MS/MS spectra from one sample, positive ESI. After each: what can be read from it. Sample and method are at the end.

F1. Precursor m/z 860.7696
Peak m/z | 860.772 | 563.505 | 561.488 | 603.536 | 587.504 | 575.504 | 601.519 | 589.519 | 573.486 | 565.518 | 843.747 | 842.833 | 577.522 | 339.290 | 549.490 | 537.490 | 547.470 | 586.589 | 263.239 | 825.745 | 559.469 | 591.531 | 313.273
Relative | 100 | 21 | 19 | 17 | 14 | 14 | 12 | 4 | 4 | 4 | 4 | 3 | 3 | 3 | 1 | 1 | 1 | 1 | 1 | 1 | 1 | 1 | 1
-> Lipid: TG 51:3 (C54H98O6, [M+NH4]+). Sum composition; the individual chains are not resolved. Observed at 10.3 min.
Annotated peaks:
  m/z 339.290 C21H39O3+
  m/z 549.490 C35H65O4+
  m/z 561.488 C36H65O4+
  m/z 563.505 C36H67O4+
  m/z 565.518 C36H69O4+
  m/z 573.486 C37H65O4+
  m/z 575.504 C37H67O4+
  m/z 577.522 C37H69O4+
  m/z 587.504 C38H67O4+
  m/z 589.519 C38H69O4+
  m/z 601.519 C39H69O4+
  m/z 603.536 C39H71O4+
  m/z 843.747 C54H99O6+ (NH3 lost)
  m/z 860.772 C54H102NO6+ precursor

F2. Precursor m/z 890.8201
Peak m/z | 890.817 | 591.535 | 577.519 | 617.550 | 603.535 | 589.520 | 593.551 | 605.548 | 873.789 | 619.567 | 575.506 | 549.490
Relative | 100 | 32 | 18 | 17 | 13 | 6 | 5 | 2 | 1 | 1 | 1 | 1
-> triacylglycerol; TG 53:2; C56H104O6; [M+NH4]+. Only the total of carbons and double bonds is known. Observed at 10.8 min.
Annotated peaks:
  m/z 577.519 C37H69O4+
  m/z 589.520 C38H69O4+
  m/z 591.535 C38H71O4+
  m/z 593.551 C38H73O4+
  m/z 603.535 C39H71O4+
  m/z 605.548 C39H73O4+
  m/z 617.550 C40H73O4+
  m/z 873.789 C56H105O6+ (NH3 lost)
  m/z 890.817 C56H108NO6+ precursor

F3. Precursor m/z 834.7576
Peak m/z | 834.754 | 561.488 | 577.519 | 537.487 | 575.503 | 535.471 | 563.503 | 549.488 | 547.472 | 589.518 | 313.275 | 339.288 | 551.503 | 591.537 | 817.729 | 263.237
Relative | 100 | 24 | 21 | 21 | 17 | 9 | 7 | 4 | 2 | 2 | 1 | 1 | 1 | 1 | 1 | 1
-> [M+NH4]+ of TG 49:2, C52H96O6 (rule-based lipid annotation). Observed at 10.3 min.
Annotated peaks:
  m/z 313.275 C19H37O3+
  m/z 339.288 C21H39O3+
  m/z 535.471 C34H63O4+
  m/z 537.487 C34H65O4+
  m/z 547.472 C35H63O4+
  m/z 549.488 C35H65O4+
  m/z 551.503 C35H67O4+
  m/z 561.488 C36H65O4+
  m/z 563.503 C36H67O4+
  m/z 575.503 C37H67O4+
  m/z 577.519 C37H69O4+
  m/z 589.518 C38H69O4+
  m/z 591.537 C38H71O4+
  m/z 834.754 C52H100NO6+ precursor

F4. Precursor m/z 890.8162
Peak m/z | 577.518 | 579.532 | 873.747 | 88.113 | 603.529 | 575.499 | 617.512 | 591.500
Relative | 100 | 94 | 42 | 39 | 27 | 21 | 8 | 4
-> Ion formula C56H108NO6+; adduct and structure open. Class: Glycerolipids. Observed at 10.2 min.
Annotated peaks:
  m/z 577.518 C37H69O4+
  m/z 579.532 C37H71O4+
  m/z 591.500 C37H67O5+

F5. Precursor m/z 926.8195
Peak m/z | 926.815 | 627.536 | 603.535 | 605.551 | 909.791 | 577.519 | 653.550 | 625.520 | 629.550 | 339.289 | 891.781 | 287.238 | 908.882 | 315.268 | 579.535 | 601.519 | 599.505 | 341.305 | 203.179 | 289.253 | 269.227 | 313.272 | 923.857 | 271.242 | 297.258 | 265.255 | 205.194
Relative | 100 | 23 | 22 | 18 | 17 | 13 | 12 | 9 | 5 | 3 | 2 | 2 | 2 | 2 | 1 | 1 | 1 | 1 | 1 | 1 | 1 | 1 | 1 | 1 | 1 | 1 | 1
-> triacylglycerol; TG 56:5; C59H104O6; [M+NH4]+. Observed at 10.5 min.
Annotated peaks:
  m/z 203.179 C15H23+
  m/z 269.227 C20H29+
  m/z 287.238 C20H31O+
  m/z 289.253 C20H33O+
  m/z 313.272 C19H37O3+
  m/z 315.268 C22H35O+
  m/z 339.289 C21H39O3+
  m/z 341.305 C21H41O3+
  m/z 577.519 C37H69O4+
  m/z 579.535 C37H71O4+
  m/z 599.505 C39H67O4+
  m/z 601.519 C39H69O4+
  m/z 603.535 C39H71O4+
  m/z 605.551 C39H73O4+
  m/z 625.520 C41H69O4+
  m/z 627.536 C41H71O4+
  m/z 629.550 C41H73O4+
  m/z 653.550 C43H73O4+
  m/z 891.781 C59H103O5+ (H2O + NH3 lost)
  m/z 909.791 C59H105O6+ (NH3 lost)
  m/z 926.815 C59H108NO6+ precursor

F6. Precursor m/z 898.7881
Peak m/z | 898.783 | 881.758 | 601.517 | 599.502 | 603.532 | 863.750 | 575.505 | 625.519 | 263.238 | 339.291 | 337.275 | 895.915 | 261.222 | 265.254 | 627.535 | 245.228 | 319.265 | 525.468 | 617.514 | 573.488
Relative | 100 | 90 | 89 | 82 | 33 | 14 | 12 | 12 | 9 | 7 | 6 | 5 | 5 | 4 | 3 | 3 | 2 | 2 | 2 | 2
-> [M+NH4]+ of TG 54:5, C57H100O6 (rule-based lipid annotation). Only the total of carbons and double bonds is known. Observed at 10.2 min.
Annotated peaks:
  m/z 261.222 C18H29O+
  m/z 263.238 C18H31O+
  m/z 265.254 C18H33O+
  m/z 337.275 C21H37O3+
  m/z 339.291 C21H39O3+
  m/z 575.505 C37H67O4+
  m/z 599.502 C39H67O4+
  m/z 601.517 C39H69O4+
  m/z 603.532 C39H71O4+
  m/z 625.519 C41H69O4+
  m/z 863.750 C57H99O5+ (H2O + NH3 lost)
  m/z 881.758 C57H101O6+ (NH3 lost)
  m/z 898.783 C57H104NO6+ precursor

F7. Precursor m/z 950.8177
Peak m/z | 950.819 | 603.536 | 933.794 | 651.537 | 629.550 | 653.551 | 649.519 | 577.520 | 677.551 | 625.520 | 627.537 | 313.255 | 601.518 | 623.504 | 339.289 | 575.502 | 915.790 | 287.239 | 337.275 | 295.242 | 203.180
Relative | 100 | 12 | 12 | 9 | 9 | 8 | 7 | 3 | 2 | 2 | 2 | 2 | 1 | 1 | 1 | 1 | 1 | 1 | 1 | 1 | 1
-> Level 3: TG 58:7 | C61H104O6 | [M+NH4]+. Observed at 10.4 min.
Annotated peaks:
  m/z 203.180 C15H23+
  m/z 295.242 C22H31+
  m/z 313.255 C22H33O+
  m/z 337.275 C21H37O3+
  m/z 339.289 C21H39O3+
  m/z 575.502 C37H67O4+
  m/z 577.520 C37H69O4+
  m/z 601.518 C39H69O4+
  m/z 603.536 C39H71O4+
  m/z 623.504 C41H67O4+
  m/z 625.520 C41H69O4+
  m/z 627.537 C41H71O4+
  m/z 629.550 C41H73O4+
  m/z 649.519 C43H69O4+
  m/z 651.537 C43H71O4+
  m/z 653.551 C43H73O4+
  m/z 677.551 C45H73O4+
  m/z 933.794 C61H105O6+ (NH3 lost)
  m/z 950.819 C61H108NO6+ precursor

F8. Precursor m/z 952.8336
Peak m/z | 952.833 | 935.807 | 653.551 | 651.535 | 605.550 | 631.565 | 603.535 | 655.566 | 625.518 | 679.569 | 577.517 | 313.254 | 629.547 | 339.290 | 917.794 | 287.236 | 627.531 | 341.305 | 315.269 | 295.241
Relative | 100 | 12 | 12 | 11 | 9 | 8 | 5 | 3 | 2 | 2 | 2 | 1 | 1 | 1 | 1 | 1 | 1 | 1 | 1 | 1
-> triacylglycerol; TG 58:6; C61H106O6; [M+NH4]+. Only the total of carbons and double bonds is known. Observed at 10.6 min.
Annotated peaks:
  m/z 287.236 C20H31O+
  m/z 295.241 C22H31+
  m/z 313.254 C22H33O+
  m/z 315.269 C22H35O+
  m/z 339.290 C21H39O3+
  m/z 341.305 C21H41O3+
  m/z 577.517 C37H69O4+
  m/z 603.535 C39H71O4+
  m/z 605.550 C39H73O4+
  m/z 625.518 C41H69O4+
  m/z 629.547 C41H73O4+
  m/z 631.565 C41H75O4+
  m/z 651.535 C43H71O4+
  m/z 653.551 C43H73O4+
  m/z 655.566 C43H75O4+
  m/z 679.569 C45H75O4+
  m/z 917.794 C61H105O5+ (H2O + NH3 lost)
  m/z 935.807 C61H107O6+ (NH3 lost)
  m/z 952.833 C61H110NO6+ precursor

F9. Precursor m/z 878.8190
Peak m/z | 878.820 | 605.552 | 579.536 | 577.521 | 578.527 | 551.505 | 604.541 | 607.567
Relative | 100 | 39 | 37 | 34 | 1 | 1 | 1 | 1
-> Level 3: TG 52:1 | C55H104O6 | [M+NH4]+. Sum composition; the individual chains are not resolved. Observed at 10.8 min.
Annotated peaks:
  m/z 577.521 C37H69O4+
  m/z 579.536 C37H71O4+
  m/z 605.552 C39H73O4+
  m/z 878.820 C55H108NO6+ precursor

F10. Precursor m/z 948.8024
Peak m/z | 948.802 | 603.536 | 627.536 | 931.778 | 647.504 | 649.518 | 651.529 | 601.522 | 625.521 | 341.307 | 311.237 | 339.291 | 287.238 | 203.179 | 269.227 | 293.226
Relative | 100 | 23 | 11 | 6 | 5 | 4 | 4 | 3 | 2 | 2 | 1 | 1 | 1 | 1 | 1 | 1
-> Level 3: TG 58:8 | C61H102O6 | [M+NH4]+. Observed at 10.3 min.
Annotated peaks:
  m/z 311.237 C22H31O+
  m/z 339.291 C21H39O3+
  m/z 341.307 C21H41O3+
  m/z 601.522 C39H69O4+
  m/z 603.536 C39H71O4+
  m/z 625.521 C41H69O4+
  m/z 627.536 C41H71O4+
  m/z 647.504 C43H67O4+
  m/z 649.518 C43H69O4+
  m/z 931.778 C61H103O6+ (NH3 lost)
  m/z 948.802 C61H106NO6+ precursor

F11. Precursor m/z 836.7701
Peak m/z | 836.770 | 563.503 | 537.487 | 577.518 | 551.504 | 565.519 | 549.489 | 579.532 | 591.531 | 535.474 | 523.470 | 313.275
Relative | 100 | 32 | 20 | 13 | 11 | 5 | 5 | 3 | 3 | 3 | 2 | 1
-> triacylglycerol; TG 49:1; C52H98O6; [M+NH4]+. Only the total of carbons and double bonds is known. Observed at 10.5 min.
Annotated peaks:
  m/z 523.470 C33H63O4+
  m/z 535.474 C34H63O4+
  m/z 537.487 C34H65O4+
  m/z 549.489 C35H65O4+
  m/z 551.504 C35H67O4+
  m/z 563.503 C36H67O4+
  m/z 565.519 C36H69O4+
  m/z 577.518 C37H69O4+
  m/z 579.532 C37H71O4+
  m/z 836.770 C52H102NO6+ precursor

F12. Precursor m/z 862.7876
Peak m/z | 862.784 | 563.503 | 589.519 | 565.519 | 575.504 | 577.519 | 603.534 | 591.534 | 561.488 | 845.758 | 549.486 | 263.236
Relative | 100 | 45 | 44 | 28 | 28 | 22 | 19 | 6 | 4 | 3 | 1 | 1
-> Level 3: TG 51:2 | C54H100O6 | [M+NH4]+. Sum composition; the individual chains are not resolved. Observed at 10.5 min.
Annotated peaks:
  m/z 561.488 C36H65O4+
  m/z 563.503 C36H67O4+
  m/z 565.519 C36H69O4+
  m/z 575.504 C37H67O4+
  m/z 577.519 C37H69O4+
  m/z 589.519 C38H69O4+
  m/z 591.534 C38H71O4+
  m/z 603.534 C39H71O4+
  m/z 845.758 C54H101O6+ (NH3 lost)
  m/z 862.784 C54H104NO6+ precursor

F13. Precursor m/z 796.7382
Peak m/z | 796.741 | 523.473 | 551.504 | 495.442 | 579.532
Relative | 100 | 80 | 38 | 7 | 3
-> [M+NH4]+ of TG 46:0, C49H94O6 (rule-based lipid annotation). Sum composition; the individual chains are not resolved. Observed at 10.3 min.
Annotated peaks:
  m/z 495.442 C31H59O4+
  m/z 523.473 C33H63O4+
  m/z 551.504 C35H67O4+
  m/z 579.532 C37H71O4+
  m/z 796.741 C49H98NO6+ precursor

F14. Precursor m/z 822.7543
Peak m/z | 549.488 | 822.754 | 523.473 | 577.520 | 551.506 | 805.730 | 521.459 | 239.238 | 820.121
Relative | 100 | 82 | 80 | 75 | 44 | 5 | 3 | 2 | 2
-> [M+NH4]+ of TG 48:1, C51H96O6 (rule-based lipid annotation). Observed at 10.3 min.
Annotated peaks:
  m/z 523.473 C33H63O4+
  m/z 549.488 C35H65O4+
  m/z 551.506 C35H67O4+
  m/z 577.520 C37H69O4+
  m/z 805.730 C51H97O6+ (NH3 lost)
  m/z 822.754 C51H100NO6+ precursor

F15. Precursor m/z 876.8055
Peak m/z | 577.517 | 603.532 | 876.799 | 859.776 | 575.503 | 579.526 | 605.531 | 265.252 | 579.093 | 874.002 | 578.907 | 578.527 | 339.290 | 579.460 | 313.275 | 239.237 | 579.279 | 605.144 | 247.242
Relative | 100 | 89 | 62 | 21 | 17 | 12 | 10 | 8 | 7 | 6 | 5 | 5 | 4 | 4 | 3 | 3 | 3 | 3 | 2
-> triacylglycerol; TG 52:2; C55H102O6; [M+NH4]+. Sum composition; the individual chains are not resolved. Observed at 10.6 min.
Annotated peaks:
  m/z 265.252 C18H33O+
  m/z 339.290 C21H39O3+
  m/z 575.503 C37H67O4+
  m/z 577.517 C37H69O4+
  m/z 603.532 C39H71O4+
  m/z 859.776 C55H103O6+ (NH3 lost)
  m/z 876.799 C55H106NO6+ precursor

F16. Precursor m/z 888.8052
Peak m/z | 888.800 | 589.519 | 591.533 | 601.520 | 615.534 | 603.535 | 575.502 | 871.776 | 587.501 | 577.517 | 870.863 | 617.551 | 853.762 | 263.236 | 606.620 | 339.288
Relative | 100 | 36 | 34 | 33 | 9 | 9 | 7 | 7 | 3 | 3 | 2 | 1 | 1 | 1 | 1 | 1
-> triacylglycerol; TG 53:3; C56H102O6; [M+NH4]+. Sum composition; the individual chains are not resolved. Observed at 10.5 min.
Annotated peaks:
  m/z 575.502 C37H67O4+
  m/z 577.517 C37H69O4+
  m/z 587.501 C38H67O4+
  m/z 589.519 C38H69O4+
  m/z 591.533 C38H71O4+
  m/z 601.520 C39H69O4+
  m/z 603.535 C39H71O4+
  m/z 615.534 C40H71O4+
  m/z 871.776 C56H103O6+ (NH3 lost)
  m/z 888.800 C56H106NO6+ precursor

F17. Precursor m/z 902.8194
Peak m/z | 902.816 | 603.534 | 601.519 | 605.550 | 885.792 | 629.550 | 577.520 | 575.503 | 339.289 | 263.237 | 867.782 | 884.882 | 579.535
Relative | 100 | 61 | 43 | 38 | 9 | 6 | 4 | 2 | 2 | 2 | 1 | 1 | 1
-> Level 3: TG 54:3 | C57H104O6 | [M+NH4]+. Sum composition; the individual chains are not resolved. Observed at 10.7 min.
Annotated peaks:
  m/z 577.520 C37H69O4+
  m/z 601.519 C39H69O4+
  m/z 603.534 C39H71O4+
  m/z 605.550 C39H73O4+
  m/z 629.550 C41H73O4+
  m/z 885.792 C57H105O6+ (NH3 lost)
  m/z 902.816 C57H108NO6+ precursor

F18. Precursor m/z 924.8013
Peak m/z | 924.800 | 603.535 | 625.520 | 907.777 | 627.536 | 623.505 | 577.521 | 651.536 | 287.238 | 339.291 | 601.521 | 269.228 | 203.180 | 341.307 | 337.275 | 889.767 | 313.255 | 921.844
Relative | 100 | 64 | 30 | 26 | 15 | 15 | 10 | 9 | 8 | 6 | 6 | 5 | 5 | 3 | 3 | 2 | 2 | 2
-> triacylglycerol; TG 56:6; C59H102O6; [M+NH4]+. Sum composition; the individual chains are not resolved. Observed at 10.4 min.
Annotated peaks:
  m/z 203.180 C15H23+
  m/z 269.228 C20H29+
  m/z 287.238 C20H31O+
  m/z 337.275 C21H37O3+
  m/z 339.291 C21H39O3+
  m/z 341.307 C21H41O3+
  m/z 577.521 C37H69O4+
  m/z 601.521 C39H69O4+
  m/z 603.535 C39H71O4+
  m/z 623.505 C41H67O4+
  m/z 625.520 C41H69O4+
  m/z 627.536 C41H71O4+
  m/z 651.536 C43H71O4+
  m/z 907.777 C59H103O6+ (NH3 lost)
  m/z 924.800 C59H106NO6+ precursor

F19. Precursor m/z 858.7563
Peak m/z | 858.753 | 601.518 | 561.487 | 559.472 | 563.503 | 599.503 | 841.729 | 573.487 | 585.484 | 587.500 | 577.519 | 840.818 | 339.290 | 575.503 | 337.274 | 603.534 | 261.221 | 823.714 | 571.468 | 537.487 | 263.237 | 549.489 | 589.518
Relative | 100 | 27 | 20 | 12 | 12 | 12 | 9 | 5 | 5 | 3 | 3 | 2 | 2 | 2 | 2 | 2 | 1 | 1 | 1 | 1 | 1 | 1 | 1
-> Level 3: TG 51:4 | C54H96O6 | [M+NH4]+. Sum composition; the individual chains are not resolved. Observed at 10.1 min.
Annotated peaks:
  m/z 261.221 C18H29O+
  m/z 337.274 C21H37O3+
  m/z 339.290 C21H39O3+
  m/z 559.472 C36H63O4+
  m/z 561.487 C36H65O4+
  m/z 563.503 C36H67O4+
  m/z 573.487 C37H65O4+
  m/z 575.503 C37H67O4+
  m/z 577.519 C37H69O4+
  m/z 599.503 C39H67O4+
  m/z 601.518 C39H69O4+
  m/z 603.534 C39H71O4+
  m/z 823.714 C54H95O5+ (H2O + NH3 lost)
  m/z 841.729 C54H97O6+ (NH3 lost)
  m/z 858.753 C54H100NO6+ precursor

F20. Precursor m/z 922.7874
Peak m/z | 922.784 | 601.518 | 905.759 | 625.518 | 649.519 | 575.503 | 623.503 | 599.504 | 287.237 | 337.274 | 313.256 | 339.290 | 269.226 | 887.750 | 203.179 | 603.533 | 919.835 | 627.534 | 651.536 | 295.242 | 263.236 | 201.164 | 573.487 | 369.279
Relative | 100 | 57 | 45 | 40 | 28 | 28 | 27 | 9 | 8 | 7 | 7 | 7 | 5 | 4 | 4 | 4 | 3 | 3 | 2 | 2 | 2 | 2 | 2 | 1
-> Level 3: TG 56:7 | C59H100O6 | [M+NH4]+. Observed at 10.2 min.
Annotated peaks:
  m/z 203.179 C15H23+
  m/z 269.226 C20H29+
  m/z 287.237 C20H31O+
  m/z 337.274 C21H37O3+
  m/z 339.290 C21H39O3+
  m/z 575.503 C37H67O4+
  m/z 599.504 C39H67O4+
  m/z 601.518 C39H69O4+
  m/z 603.533 C39H71O4+
  m/z 623.503 C41H67O4+
  m/z 625.518 C41H69O4+
  m/z 627.534 C41H71O4+
  m/z 649.519 C43H69O4+
  m/z 887.750 C59H99O5+ (H2O + NH3 lost)
  m/z 905.759 C59H101O6+ (NH3 lost)
  m/z 922.784 C59H104NO6+ precursor

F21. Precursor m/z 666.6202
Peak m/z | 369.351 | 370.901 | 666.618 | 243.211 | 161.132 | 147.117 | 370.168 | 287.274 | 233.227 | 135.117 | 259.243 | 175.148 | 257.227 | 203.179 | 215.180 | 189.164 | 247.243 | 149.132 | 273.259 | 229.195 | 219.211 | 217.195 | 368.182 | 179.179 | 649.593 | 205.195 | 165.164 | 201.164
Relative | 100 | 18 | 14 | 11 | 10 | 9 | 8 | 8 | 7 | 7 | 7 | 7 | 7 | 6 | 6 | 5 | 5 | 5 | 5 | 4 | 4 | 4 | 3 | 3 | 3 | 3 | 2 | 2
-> Lipid: CE 18:2 (C45H76O2, [M+NH4]+). Observed at 10.7 min.
Annotated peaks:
  m/z 135.117 C10H15+
  m/z 147.117 C11H15+
  m/z 149.132 C11H17+
  m/z 161.132 C12H17+
  m/z 175.148 C13H19+
  m/z 189.164 C14H21+
  m/z 203.179 C15H23+
  m/z 215.180 C16H23+
  m/z 219.211 C16H27+
  m/z 229.195 C17H25+
  m/z 233.227 C17H29+
  m/z 243.211 C18H27+
  m/z 247.243 C18H31+
  m/z 257.227 C19H29+
  m/z 259.243 C19H31+
  m/z 273.259 C20H33+
  m/z 287.274 C21H35+
  m/z 369.351 C27H45+
  m/z 666.618 C45H80NO2+ precursor

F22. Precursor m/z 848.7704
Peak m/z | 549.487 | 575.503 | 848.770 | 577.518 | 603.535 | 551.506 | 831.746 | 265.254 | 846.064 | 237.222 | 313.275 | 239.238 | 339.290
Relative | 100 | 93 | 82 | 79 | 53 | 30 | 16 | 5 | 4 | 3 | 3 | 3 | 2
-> triacylglycerol; TG 50:2; C53H98O6; [M+NH4]+. Observed at 10.3 min.
Annotated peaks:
  m/z 265.254 C18H33O+
  m/z 549.487 C35H65O4+
  m/z 551.506 C35H67O4+
  m/z 575.503 C37H67O4+
  m/z 577.518 C37H69O4+
  m/z 603.535 C39H71O4+
  m/z 831.746 C53H99O6+ (NH3 lost)
  m/z 848.770 C53H102NO6+ precursor

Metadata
Organism or sample type: Homo sapiens
Run details: clinical group: scleroderma, high risk, borderline pulmonary pressures; treatment: rest; material: plasma; method: reversed-phase LC-MS, positive mode, QTOF
Title: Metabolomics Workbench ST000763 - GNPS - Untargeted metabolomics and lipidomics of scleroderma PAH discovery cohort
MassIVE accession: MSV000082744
